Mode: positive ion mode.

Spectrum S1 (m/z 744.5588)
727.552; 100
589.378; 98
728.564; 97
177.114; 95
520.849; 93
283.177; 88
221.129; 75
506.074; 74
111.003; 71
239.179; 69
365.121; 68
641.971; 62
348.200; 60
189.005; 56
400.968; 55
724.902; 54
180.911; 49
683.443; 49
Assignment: Lipid: PE 36:2 (C41H78NO8P, [M+H]+). Elutes at 468 s.
Annotated peaks: 221.129 C10H22O3P+

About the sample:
Species: Homo sapiens
Mass spectrometer: maXis
Preparation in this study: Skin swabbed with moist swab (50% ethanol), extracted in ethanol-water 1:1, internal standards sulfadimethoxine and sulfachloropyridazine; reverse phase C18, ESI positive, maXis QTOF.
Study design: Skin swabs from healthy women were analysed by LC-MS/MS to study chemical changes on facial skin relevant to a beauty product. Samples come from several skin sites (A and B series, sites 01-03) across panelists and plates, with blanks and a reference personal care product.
Extract: ethanol-water 1:1
Method: C18 reverse phase, ESI positive, maXis
Clinical group: healthy
Material: facial skin swab
Title: Shiseido skin samples
Tags: skin, beauty products
Repository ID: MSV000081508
